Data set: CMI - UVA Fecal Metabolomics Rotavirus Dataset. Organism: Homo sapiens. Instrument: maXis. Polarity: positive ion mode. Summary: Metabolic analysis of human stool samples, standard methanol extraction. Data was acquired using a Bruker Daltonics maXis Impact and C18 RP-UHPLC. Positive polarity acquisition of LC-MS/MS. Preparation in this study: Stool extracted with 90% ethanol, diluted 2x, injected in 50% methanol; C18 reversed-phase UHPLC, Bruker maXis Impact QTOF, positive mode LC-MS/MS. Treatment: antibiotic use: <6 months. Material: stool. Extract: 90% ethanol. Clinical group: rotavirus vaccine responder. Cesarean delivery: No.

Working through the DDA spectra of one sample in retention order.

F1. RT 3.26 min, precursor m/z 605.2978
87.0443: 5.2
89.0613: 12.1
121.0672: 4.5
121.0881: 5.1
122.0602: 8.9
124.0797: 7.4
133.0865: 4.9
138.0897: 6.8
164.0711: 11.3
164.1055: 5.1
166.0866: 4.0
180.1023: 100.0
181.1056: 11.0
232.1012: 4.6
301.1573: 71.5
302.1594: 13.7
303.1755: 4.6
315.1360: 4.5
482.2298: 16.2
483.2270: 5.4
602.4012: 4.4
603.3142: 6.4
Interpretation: Likely formula C33H40N4O7 ([M+H]+, ion C33H41N4O7+). Likely class: Tetrapyrroles and derivatives. Estimated probability 0.90.
Peaks: 87.0443 C4H7O2+; 122.0602 C7H8NO+; 164.0711 C9H10NO2+; 166.0866 C9H12NO2+; 180.1023 C10H14NO2+; 301.1573 C17H21N2O3+; 303.1755 C22H23O+; 315.1360 C17H19N2O4+; 482.2298 C26H32N3O6+

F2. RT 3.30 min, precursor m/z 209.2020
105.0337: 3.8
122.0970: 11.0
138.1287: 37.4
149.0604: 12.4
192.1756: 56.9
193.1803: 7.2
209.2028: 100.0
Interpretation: The ion is C13H25N2+. Estimated probability 0.94.
Peaks: 122.0970 C8H12N+ (C5H13N lost); 138.1287 C9H16N+ (C4H9N lost); 192.1756 C13H22N+ (NH3 lost); 209.2028 precursor

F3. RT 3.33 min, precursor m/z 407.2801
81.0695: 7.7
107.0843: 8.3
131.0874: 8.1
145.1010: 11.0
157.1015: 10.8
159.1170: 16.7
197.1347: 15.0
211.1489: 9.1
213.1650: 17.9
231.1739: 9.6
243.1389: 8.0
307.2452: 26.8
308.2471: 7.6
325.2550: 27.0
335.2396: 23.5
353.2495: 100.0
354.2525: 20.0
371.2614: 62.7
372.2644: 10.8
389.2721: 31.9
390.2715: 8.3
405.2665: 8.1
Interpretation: [M+H]+ of C24H38O5. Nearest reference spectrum 3-alpha-7-beta-12-keto, CC(CCC(=O)O)C1CCC2C3C(O)CC4CC(O)CCC4(C)C3CC(=O)C12C; the fit is partial, so an isomer is as likely.
Peaks: 81.0695 C6H9+; 145.1010 C11H13+; 157.1015 C12H13+; 159.1170 C12H15+; 211.1489 C16H19+; 213.1650 C16H21+; 325.2550 C23H33O+ (CH6O4 lost); 335.2396 C24H31O+ (H8O4 lost); 353.2495 C24H33O2+ (3 H2O lost); 371.2614 C24H35O3+ (2 H2O lost); 389.2721 C24H37O4+ (H2O lost)

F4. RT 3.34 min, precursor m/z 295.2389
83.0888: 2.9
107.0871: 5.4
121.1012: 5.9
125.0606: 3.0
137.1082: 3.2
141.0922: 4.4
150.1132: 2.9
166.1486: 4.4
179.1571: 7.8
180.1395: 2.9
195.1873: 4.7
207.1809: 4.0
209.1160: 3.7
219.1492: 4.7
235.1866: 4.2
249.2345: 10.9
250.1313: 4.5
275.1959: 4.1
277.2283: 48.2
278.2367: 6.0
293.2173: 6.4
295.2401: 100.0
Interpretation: The ion is C17H31N2O2+. Estimated probability 0.97.
Peaks: 121.1012 C9H13+; 125.0606 C7H9O2+; 137.1082 C8H13N2+; 141.0922 C8H13O2+; 180.1395 C11H18NO+; 195.1873 C12H23N2+; 249.2345 C16H29N2+ (CH2O2 lost); 277.2283 C17H29N2O+ (H2O lost); 278.2367 C17H30N2O+•; 295.2401 precursor

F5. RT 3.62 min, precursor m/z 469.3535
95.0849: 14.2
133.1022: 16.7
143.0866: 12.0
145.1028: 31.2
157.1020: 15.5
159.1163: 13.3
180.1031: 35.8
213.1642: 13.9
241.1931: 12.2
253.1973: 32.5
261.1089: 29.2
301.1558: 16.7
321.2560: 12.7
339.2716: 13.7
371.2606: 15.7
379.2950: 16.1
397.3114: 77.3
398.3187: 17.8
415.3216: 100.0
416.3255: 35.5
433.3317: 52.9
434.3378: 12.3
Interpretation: The ion is C27H49O6+. Estimated probability 0.98.
Peaks: 133.1022 C10H13+; 143.0866 C11H11+; 157.1020 C12H13+; 213.1642 C16H21+; 253.1973 C19H25+; 371.2606 C24H35O3+ (C3H14O3 lost); 397.3114 C27H41O2+ (H8O4 lost); 398.3187 C27H42O2+•; 415.3216 C27H43O3+ (3 H2O lost); 433.3317 C27H45O4+ (2 H2O lost)
Chance of each structure for C27H48O6 [M+H]+: CC(CO)CCCC(C)C1C(O)C(O)C2C3C(O)C(O)C4CC(O)CCC4(C)C3CCC12C (10%); 5alpha-cholestan-3beta,6alpha,8,15beta,16beta,26-hexol, CC(CO)CCCC(C)C1C(O)C(O)C2C1(C)CCC1C3(C)CCC(O)CC3C(O)CC12O (10%); CC(CO)CCCC(C)C1C(O)C(O)C2C3CC(O)C4(O)CC(O)CCC4(C)C3CCC12C (10%); 5alpha-cholestane-3beta,4beta,6beta,8,15beta,24-hexaol, CC(C)C(O)CCC(C)C1CC(O)C2C1(C)CCC1C3(C)CCC(O)C(O)C3C(O)CC12O (4%); something else (66%)

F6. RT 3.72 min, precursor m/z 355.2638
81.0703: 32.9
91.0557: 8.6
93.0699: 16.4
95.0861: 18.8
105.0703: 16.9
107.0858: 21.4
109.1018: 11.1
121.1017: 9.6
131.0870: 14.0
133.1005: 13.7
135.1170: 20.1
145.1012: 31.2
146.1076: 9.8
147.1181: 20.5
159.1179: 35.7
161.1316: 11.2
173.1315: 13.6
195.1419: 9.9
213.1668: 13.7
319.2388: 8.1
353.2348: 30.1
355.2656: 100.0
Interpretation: The ion is C24H35O2+. Likely class: Steroids and steroid derivatives. Estimated probability 0.91.
Peaks: 81.0703 C6H9+; 93.0699 C7H9+; 95.0861 C7H11+; 105.0703 C8H9+; 107.0858 C8H11+; 109.1018 C8H13+; 121.1017 C9H13+; 135.1170 C10H15+; 145.1012 C11H13+; 147.1181 C11H15+; 159.1179 C12H15+; 355.2656 precursor

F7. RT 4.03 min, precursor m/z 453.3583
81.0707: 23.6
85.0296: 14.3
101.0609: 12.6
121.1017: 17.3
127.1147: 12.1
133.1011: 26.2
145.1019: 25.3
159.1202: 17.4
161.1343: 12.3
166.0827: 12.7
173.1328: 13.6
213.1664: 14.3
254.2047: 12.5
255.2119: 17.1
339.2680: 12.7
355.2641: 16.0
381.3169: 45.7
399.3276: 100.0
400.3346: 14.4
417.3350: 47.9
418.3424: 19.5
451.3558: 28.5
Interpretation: The ion is C27H49O5+. Likely class: Steroids and steroid derivatives. Estimated probability 1.00.
Peaks: 81.0707 C6H9+; 85.0296 C4H5O2+; 101.0609 C5H9O2+; 121.1017 C9H13+; 133.1011 C10H13+; 145.1019 C11H13+; 173.1328 C13H17+; 339.2680 C24H35O+; 355.2641 C24H35O2+ (C3H14O3 lost); 381.3169 C27H41O+ (H8O4 lost); 399.3276 C27H43O2+ (3 H2O lost); 400.3346 C27H44O2+•
Chance of each structure for C27H48O5 [M+H]+: CC(CCCC(CO)CO)C1CCC2C3C(O)CC4CC(O)CCC4(C)C3C(O)CC12C (10%); something else (90%)

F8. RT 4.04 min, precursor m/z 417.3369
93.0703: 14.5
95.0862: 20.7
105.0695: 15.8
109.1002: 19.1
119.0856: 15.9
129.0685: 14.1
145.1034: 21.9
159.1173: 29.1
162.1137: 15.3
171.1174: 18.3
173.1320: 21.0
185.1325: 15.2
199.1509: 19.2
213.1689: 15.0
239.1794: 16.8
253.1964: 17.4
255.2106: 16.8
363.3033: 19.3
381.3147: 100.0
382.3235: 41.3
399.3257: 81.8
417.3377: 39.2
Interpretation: The ion is C27H45O3+. Likely class: Steroids and steroid derivatives. Estimated probability 1.00.
Peaks: 93.0703 C7H9+; 95.0862 C7H11+; 105.0695 C8H9+; 119.0856 C9H11+; 159.1173 C12H15+; 171.1174 C13H15+; 185.1325 C14H17+; 255.2106 C19H27+; 381.3147 C27H41O+ (2 H2O lost); 382.3235 C27H42O+•; 399.3257 C27H43O2+ (H2O lost); 417.3377 precursor

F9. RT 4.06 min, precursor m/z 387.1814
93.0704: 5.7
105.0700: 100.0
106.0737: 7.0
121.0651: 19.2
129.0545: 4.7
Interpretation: The ion is C22H27O6+. Estimated probability 0.99.
Peaks: 93.0704 C7H9+; 105.0700 C8H9+; 121.0651 C8H9O+; 129.0545 C6H9O3+

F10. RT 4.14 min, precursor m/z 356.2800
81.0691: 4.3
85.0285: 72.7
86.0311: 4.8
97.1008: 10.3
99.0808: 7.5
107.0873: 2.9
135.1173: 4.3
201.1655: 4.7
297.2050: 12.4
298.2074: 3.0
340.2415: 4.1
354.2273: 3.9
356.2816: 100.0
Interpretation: The ion is C20H38NO4+. Likely class: Fatty Acyls. Estimated probability 0.92.
Peaks: 85.0285 C4H5O2+; 97.1008 C7H13+; 99.0808 C6H11O+; 135.1173 C10H15+; 356.2816 precursor

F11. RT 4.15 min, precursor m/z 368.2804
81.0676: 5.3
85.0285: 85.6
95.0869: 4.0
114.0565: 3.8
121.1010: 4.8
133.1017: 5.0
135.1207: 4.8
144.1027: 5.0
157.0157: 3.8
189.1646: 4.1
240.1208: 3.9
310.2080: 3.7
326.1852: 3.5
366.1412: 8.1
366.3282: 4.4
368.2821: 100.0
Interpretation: The ion is C21H38NO4+. Likely class: Fatty Acyls. Estimated probability 0.99.
Peaks: 85.0285 C4H5O2+; 121.1010 C9H13+; 133.1017 C10H13+; 144.1027 C7H14NO2+; 189.1646 C14H21+; 368.2821 precursor

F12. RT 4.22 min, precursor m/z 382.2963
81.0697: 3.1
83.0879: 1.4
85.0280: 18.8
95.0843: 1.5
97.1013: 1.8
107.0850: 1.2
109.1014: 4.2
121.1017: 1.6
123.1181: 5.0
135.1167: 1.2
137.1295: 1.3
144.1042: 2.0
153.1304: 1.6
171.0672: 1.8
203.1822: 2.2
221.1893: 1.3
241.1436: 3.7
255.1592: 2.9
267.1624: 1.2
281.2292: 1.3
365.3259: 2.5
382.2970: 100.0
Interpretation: The ion is C22H40NO4+. Estimated probability 1.00.
Peaks: 81.0697 C6H9+; 85.0280 C4H5O2+; 97.1013 C7H13+; 107.0850 C8H11+; 109.1014 C8H13+; 121.1017 C9H13+; 123.1181 C9H15+; 135.1167 C10H15+; 241.1436 C13H21O4+; 255.1592 C14H23O4+; 382.2970 precursor

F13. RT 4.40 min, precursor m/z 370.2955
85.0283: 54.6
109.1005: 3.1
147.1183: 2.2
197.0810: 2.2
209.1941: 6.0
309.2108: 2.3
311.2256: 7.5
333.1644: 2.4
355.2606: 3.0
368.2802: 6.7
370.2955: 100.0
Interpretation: The ion is C21H40NO4+. Estimated probability 0.99.
Peaks: 85.0283 C4H5O2+; 147.1183 C11H15+; 197.0810 C10H13O4+; 370.2955 precursor

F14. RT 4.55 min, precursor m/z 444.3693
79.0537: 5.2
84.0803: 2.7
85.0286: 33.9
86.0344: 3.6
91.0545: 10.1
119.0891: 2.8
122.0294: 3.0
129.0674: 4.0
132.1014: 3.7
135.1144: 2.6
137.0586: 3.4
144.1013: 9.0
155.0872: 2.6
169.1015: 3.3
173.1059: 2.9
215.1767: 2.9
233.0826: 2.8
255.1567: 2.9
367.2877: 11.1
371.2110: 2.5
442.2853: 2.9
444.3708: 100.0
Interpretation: Level 3: CAR 18:0;O | C25H49NO5 | [M+H]+. The places of the oxygens and of any double bond are not determined.
Peaks: 79.0537 C6H7+; 84.0803 C5H10N+; 85.0286 C4H5O2+; 91.0545 C7H7+; 169.1015 C13H13+; 367.2877 C22H39O4+ (C3H11NO lost); 444.3708 precursor

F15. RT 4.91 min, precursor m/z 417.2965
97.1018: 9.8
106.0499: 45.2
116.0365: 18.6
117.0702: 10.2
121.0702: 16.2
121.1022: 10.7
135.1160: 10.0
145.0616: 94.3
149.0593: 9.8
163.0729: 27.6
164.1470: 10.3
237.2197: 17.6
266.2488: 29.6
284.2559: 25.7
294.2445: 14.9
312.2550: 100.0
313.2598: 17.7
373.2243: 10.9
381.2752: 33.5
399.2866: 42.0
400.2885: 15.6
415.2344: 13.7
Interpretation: Likely formula C21H40N2O6 ([M+H]+, ion C21H41N2O6+). Likely class: Carboxylic acids and derivatives. Estimated probability 0.94.
Peaks: 97.1018 C7H13+; 106.0499 C3H8NO3+; 116.0365 C7H4N2+•; 117.0702 C9H9+; 121.1022 C9H13+; 145.0616 C5H9N2O3+; 149.0593 C9H9O2+; 163.0729 C5H11N2O4+; 266.2488 C17H32NO+; 294.2445 C18H32NO2+; 312.2550 C18H34NO3+; 381.2752 C21H37N2O4+ (2 H2O lost); 399.2866 C21H39N2O5+ (H2O lost)
Chance of each structure for C21H40N2O6 [M+H]+: CCCCCCCCCCCCCC(O)CC(=O)NCC(=O)NC(CO)C(=O)O (in silico) (20%); CC(C)CCCCCCCCCCC(O)CC(=O)NCC(=O)NC(CO)C(=O)O (in silico) (4%); something else (76%)

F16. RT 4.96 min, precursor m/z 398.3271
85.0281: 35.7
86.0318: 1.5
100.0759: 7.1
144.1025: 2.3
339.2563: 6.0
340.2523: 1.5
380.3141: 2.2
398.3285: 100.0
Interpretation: [M+H]+ of CAR 16:1, C23H43NO4 (rule-based lipid annotation). Double-bond position and branching are not determined.
Peaks: 85.0281 C4H5O2+; 100.0759 C5H10NO+; 144.1025 C7H14NO2+; 398.3285 precursor

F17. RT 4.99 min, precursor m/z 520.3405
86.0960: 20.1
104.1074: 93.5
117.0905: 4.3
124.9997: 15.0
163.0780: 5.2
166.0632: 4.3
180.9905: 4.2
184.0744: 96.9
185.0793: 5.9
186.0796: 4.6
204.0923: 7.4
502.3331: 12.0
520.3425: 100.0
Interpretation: lysophosphatidylcholine; LPC 18:2; C26H50NO7P; [M+H]+. Double-bond position and branching are not determined.
Peaks: 86.0960 C5H12N+; 104.1074 C5H14NO+; 117.0905 C6H13O2+; 124.9997 C2H6O4P+; 166.0632 C5H13NO3P+; 180.9905 C4H6O6P+; 184.0744 C5H15NO4P+; 502.3331 C26H49NO6P+ (H2O lost); 520.3425 precursor

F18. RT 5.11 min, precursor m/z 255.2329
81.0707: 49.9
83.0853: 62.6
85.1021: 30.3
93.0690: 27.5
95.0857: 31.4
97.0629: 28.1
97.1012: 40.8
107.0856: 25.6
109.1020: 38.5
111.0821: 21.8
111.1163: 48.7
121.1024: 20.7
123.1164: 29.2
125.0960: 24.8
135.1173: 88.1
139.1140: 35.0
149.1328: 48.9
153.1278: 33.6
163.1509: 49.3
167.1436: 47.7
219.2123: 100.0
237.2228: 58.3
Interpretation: The ion is C16H31O2+. Estimated probability 1.00.
Peaks: 81.0707 C6H9+; 83.0853 C6H11+; 85.1021 C6H13+; 95.0857 C7H11+; 97.1012 C7H13+; 107.0856 C8H11+; 109.1020 C8H13+; 111.1163 C8H15+; 121.1024 C9H13+; 123.1164 C9H15+; 125.0960 C8H13O+; 135.1173 C10H15+; 153.1278 C10H17O+; 167.1436 C11H19O+ (C5H12O lost); 219.2123 C16H27+ (2 H2O lost); 237.2228 C16H29O+ (H2O lost)

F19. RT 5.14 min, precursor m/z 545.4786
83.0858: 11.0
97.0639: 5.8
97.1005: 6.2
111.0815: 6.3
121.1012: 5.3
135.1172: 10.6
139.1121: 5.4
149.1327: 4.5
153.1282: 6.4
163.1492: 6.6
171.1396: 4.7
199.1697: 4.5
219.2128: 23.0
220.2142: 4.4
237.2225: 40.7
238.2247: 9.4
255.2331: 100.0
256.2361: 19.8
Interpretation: The ion is C32H65O6+. Estimated probability 0.99.
Peaks: 83.0858 C6H11+; 111.0815 C7H11O+; 121.1012 C9H13+; 135.1172 C10H15+; 139.1121 C9H15O+; 149.1327 C11H17+; 153.1282 C10H17O+; 163.1492 C12H19+; 171.1396 C10H19O2+; 199.1697 C12H23O2+; 237.2225 C16H29O+; 255.2331 C16H31O2+

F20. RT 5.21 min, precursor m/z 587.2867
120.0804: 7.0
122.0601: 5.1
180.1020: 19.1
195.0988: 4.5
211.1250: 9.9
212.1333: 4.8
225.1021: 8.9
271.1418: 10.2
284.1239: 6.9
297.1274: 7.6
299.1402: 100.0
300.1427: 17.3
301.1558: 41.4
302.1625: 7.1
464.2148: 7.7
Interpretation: Likely formula C33H38N4O6 ([M+H]+, ion C33H39N4O6+). Likely class: Tetrapyrroles and derivatives. Estimated probability 0.93.
Peaks: 120.0804 C8H10N+; 122.0601 C7H8NO+; 180.1020 C10H14NO2+; 195.0988 C6H15N2O5+; 211.1250 C14H15N2+; 225.1021 C14H13N2O+; 271.1418 C11H19N4O4+; 284.1239 C12H18N3O5+; 299.1402 C17H19N2O3+; 301.1558 C17H21N2O3+; 302.1625 C14H24NO6+
Chance of each structure for C33H38N4O6 [M+H]+: C=CC1=C(C)C(=Cc2[nH]c(Cc3[nH]c(CC4NC(=O)C(C)=C4C=C)c(C)c3CCC(=O)O)c(CCC(=O)O)c2C)NC1=O (30%); something else (70%)

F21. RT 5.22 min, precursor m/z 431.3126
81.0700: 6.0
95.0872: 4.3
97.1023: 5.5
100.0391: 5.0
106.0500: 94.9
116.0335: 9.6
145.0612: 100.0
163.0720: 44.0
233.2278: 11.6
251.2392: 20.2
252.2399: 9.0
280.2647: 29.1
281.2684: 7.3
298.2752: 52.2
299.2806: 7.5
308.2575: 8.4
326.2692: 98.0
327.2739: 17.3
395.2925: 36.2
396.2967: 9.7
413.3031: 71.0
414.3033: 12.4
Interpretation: Likely formula C22H42N2O6 ([M+H]+, ion C22H43N2O6+). Likely class: Carboxylic acids and derivatives. Estimated probability 0.99.
Peaks: 81.0700 C6H9+; 97.1023 C7H13+; 100.0391 C4H6NO2+; 106.0500 C3H8NO3+; 145.0612 C5H9N2O3+; 163.0720 C5H11N2O4+; 233.2278 C17H29+; 251.2392 C17H31O+; 280.2647 C18H34NO+; 298.2752 C18H36NO2+; 326.2692 C19H36NO3+; 395.2925 C22H39N2O4+ (2 H2O lost); 413.3031 C22H41N2O5+ (H2O lost)
Chance of each structure for C22H42N2O6 [M+H]+: N-3-hydroxy-13-methyl-hexadecanoyl glycyl-serine, CC(C)CCCCCCCCCCCC(O)CC(=O)NCC(=O)NC(CO)C(=O)O (46%); CCCCCCCCCCCCCCC(O)CC(=O)NCC(=O)NC(CO)C(=O)O (in silico) (4%); something else (50%)

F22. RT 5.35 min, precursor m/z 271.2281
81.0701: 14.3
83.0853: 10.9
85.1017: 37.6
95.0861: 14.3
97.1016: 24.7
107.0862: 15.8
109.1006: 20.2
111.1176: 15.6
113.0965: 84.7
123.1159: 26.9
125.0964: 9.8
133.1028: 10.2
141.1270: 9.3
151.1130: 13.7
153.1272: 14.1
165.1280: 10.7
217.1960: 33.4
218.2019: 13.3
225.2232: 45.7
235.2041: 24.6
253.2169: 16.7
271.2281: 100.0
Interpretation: The ion is C16H31O3+. Estimated probability 1.00.
Peaks: 81.0701 C6H9+; 83.0853 C6H11+; 85.1017 C6H13+; 95.0861 C7H11+; 97.1016 C7H13+; 107.0862 C8H11+; 109.1006 C8H13+; 111.1176 C8H15+; 113.0965 C7H13O+; 125.0964 C8H13O+; 141.1270 C9H17O+; 153.1272 C10H17O+; 217.1960 C16H25+ (3 H2O lost); 225.2232 C15H29O+ (CH2O2 lost); 253.2169 C16H29O2+ (H2O lost); 271.2281 precursor

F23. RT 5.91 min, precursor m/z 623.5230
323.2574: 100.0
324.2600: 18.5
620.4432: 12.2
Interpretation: The ion is C36H72NaO6+. Likely class: Fatty Acyls. Estimated probability 0.97.
Peaks: 323.2574 C18H36NaO3+

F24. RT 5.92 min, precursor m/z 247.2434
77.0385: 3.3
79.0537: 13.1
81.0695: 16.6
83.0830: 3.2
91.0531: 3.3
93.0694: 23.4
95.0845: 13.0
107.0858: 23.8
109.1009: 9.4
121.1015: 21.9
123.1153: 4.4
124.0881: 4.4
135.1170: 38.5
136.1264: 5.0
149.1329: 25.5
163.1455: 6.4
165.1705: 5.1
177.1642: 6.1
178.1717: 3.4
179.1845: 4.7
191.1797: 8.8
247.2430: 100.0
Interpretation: The ion is C18H31+. Estimated probability 0.99.
Peaks: 77.0385 C6H5+; 79.0537 C6H7+; 81.0695 C6H9+; 93.0694 C7H9+; 107.0858 C8H11+; 109.1009 C8H13+; 121.1015 C9H13+; 135.1170 C10H15+; 149.1329 C11H17+ (C7H14 lost); 177.1642 C13H21+ (C5H10 lost); 191.1797 C14H23+ (C4H8 lost); 247.2430 precursor

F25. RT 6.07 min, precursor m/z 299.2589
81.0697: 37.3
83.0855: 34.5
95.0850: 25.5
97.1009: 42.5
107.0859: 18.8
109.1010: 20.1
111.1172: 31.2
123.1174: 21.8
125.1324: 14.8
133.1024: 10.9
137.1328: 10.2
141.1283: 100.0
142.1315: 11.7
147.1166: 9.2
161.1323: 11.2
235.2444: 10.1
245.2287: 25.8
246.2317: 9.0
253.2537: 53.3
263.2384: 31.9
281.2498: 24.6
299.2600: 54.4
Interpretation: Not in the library, but it fragments like FA 18:2 offset by +18.0106 = +H2O. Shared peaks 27, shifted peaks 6. Ion formula C18H35O3+. Treat the relationship as a lead only.
Peaks: 81.0697 C6H9+; 83.0855 C6H11+; 95.0850 C7H11+; 97.1009 C7H13+; 107.0859 C8H11+; 109.1010 C8H13+; 111.1172 C8H15+; 123.1174 C9H15+; 125.1324 C9H17+; 133.1024 C10H13+; 137.1328 C10H17+; 141.1283 C9H17O+; 147.1166 C11H15+; 161.1323 C12H17+; 263.2384 C18H31O+ (2 H2O lost); 281.2498 C18H33O2+ (H2O lost); 299.2600 precursor
